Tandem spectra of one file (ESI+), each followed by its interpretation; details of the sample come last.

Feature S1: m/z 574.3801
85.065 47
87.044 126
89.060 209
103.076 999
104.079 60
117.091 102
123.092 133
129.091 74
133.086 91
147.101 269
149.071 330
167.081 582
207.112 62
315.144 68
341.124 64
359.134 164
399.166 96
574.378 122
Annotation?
C26H56NO12+; most likely C26H52O12 as [M+NH4]+. No structure assigned. tR 4.2 min.
Peaks: m/z 85.065 C5H9O+; m/z 87.044 C4H7O2+; m/z 89.060 C4H9O2+; m/z 103.076 C5H11O2+; m/z 117.091 C6H13O2+; m/z 129.091 C7H13O2+; m/z 147.101 C7H15O3+; m/z 315.144 C15H23O7+; m/z 574.378 precursor
Ranked candidates for C26H52O12 [M+NH4]+: 0.09 C=CCOCCOCCOCCOCCOCCOCCOCCOCCOCCOCCOCCOC; 0.03 COCCOCCOCCOCCOCCOCCOCCOCCOCCOCCOC1CCCCO1; 0.88 something else

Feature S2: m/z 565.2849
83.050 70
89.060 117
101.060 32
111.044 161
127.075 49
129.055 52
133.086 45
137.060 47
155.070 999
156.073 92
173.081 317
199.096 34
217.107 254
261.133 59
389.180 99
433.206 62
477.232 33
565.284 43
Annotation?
C26H45O13+; most likely C26H44O13 as [M+H]+. No structure assigned. Likely class: Carboxylic acids and derivatives. tR 4.2 min.
Peaks: m/z 83.050 C5H7O+; m/z 89.060 C4H9O2+; m/z 111.044 C6H7O2+; m/z 127.075 C7H11O2+; m/z 129.055 C6H9O3+; m/z 137.060 C8H9O2+; m/z 173.081 C8H13O4+; m/z 217.107 C10H17O5+; m/z 261.133 C12H21O6+; m/z 389.180 C18H29O9+ (C8H16O4 lost); m/z 433.206 C20H33O10+ (C6H12O3 lost); m/z 565.284 precursor

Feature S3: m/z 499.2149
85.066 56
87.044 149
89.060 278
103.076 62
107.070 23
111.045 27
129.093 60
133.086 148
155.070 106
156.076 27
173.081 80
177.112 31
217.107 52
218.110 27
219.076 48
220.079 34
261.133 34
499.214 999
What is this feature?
C22H36NaO11+; most likely C22H36O11 as [M+Na]+. No structure assigned. Likely class: Carboxylic acids and derivatives. Another ion of the same compound would help confirm this. tR 4.2 min.
Peaks: m/z 85.066 C5H9O+; m/z 87.044 C4H7O2+; m/z 89.060 C4H9O2+; m/z 103.076 C5H11O2+; m/z 107.070 C4H11O3+; m/z 111.045 C6H7O2+; m/z 129.093 C7H13O2+; m/z 177.112 C8H17O4+; m/z 499.214 precursor

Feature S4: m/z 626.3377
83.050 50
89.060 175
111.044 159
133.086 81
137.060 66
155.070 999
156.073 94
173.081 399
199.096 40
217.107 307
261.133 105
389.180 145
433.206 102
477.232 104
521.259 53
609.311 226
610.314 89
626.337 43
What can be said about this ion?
C28H52NO14+; most likely C28H48O14 as [M+NH4]+. No structure assigned. Likely class: Carboxylic acids and derivatives. tR 4.3 min.
Peaks: m/z 83.050 C5H7O+; m/z 89.060 C4H9O2+; m/z 111.044 C6H7O2+; m/z 137.060 C8H9O2+; m/z 173.081 C8H13O4+; m/z 199.096 C10H15O4+; m/z 217.107 C10H17O5+; m/z 261.133 C12H21O6+; m/z 389.180 C18H29O9+; m/z 433.206 C20H33O10+ (C8H19NO4 lost); m/z 477.232 C22H37O11+ (C6H15NO3 lost); m/z 521.259 C24H41O12+ (C4H11NO2 lost); m/z 609.311 C28H49O14+ (NH3 lost); m/z 626.337 precursor

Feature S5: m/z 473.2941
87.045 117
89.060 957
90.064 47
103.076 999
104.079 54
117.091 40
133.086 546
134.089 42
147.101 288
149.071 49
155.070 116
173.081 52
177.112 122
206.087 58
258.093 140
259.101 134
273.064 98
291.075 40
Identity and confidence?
Level 3: related to the [M+H]+ ion of undecaethylene glycol, OCCOCCOCCOCCOCCOCCOCCOCCOCCOCCOCCO, with -CH2O (-30.0106 Da). (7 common, 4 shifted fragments) Ion C21H45O11+, neutral C21H44O11. The formula is firmer than the structure. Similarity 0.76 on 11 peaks. tR 4.3 min.
Peaks: m/z 87.045 C4H7O2+; m/z 89.060 C4H9O2+; m/z 103.076 C5H11O2+; m/z 117.091 C6H13O2+; m/z 147.101 C7H15O3+; m/z 177.112 C8H17O4+

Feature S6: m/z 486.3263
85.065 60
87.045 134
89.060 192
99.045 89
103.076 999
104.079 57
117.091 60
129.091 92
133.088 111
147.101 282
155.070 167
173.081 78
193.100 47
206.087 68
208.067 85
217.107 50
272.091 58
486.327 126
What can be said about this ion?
C22H48NO10+; most likely C22H44O10 as [M+NH4]+. No structure assigned. tR 4.3 min.
Peaks: m/z 85.065 C5H9O+; m/z 87.045 C4H7O2+; m/z 89.060 C4H9O2+; m/z 99.045 C5H7O2+; m/z 103.076 C5H11O2+; m/z 117.091 C6H13O2+; m/z 129.091 C7H13O2+; m/z 147.101 C7H15O3+; m/z 173.081 C8H13O4+; m/z 193.100 C15H13+; m/z 217.107 C10H17O5+; m/z 486.327 precursor

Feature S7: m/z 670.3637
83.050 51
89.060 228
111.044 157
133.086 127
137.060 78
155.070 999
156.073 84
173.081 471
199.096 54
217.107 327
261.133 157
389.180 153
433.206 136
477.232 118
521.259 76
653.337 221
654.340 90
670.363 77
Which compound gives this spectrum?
C30H56NO15+; most likely C30H52O15 as [M+NH4]+. No structure assigned. Likely class: Carboxylic acids and derivatives. tR 4.4 min.
Peaks: m/z 83.050 C5H7O+; m/z 89.060 C4H9O2+; m/z 111.044 C6H7O2+; m/z 137.060 C8H9O2+; m/z 173.081 C8H13O4+; m/z 199.096 C10H15O4+; m/z 217.107 C10H17O5+; m/z 261.133 C12H21O6+; m/z 389.180 C18H29O9+; m/z 433.206 C20H33O10+; m/z 477.232 C22H37O11+ (C8H19NO4 lost); m/z 521.259 C24H41O12+ (C6H15NO3 lost); m/z 653.337 C30H53O15+ (NH3 lost); m/z 670.363 precursor

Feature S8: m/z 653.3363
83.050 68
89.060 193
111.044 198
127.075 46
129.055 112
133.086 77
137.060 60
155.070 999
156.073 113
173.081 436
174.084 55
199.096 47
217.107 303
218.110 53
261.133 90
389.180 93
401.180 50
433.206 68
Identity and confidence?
The ion is C30H53O15+. tR 4.4 min.
Peaks: m/z 83.050 C5H7O+; m/z 89.060 C4H9O2+; m/z 111.044 C6H7O2+; m/z 127.075 C7H11O2+; m/z 129.055 C6H9O3+; m/z 137.060 C8H9O2+; m/z 173.081 C8H13O4+; m/z 199.096 C10H15O4+; m/z 217.107 C10H17O5+; m/z 261.133 C12H21O6+; m/z 389.180 C18H29O9+; m/z 401.180 C19H29O9+; m/z 433.206 C20H33O10+

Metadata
Sample origin: Homo sapiens
Mass spectrometer: Q Exactive
Study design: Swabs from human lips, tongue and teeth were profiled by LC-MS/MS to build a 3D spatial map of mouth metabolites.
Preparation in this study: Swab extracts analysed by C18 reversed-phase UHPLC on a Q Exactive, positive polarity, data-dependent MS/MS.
Method: C18 RP-UHPLC, Q Exactive, positive mode
Material: mouth swab
Project: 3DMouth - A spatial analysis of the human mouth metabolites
Keywords: Human, Swab, Mouth, Teeth
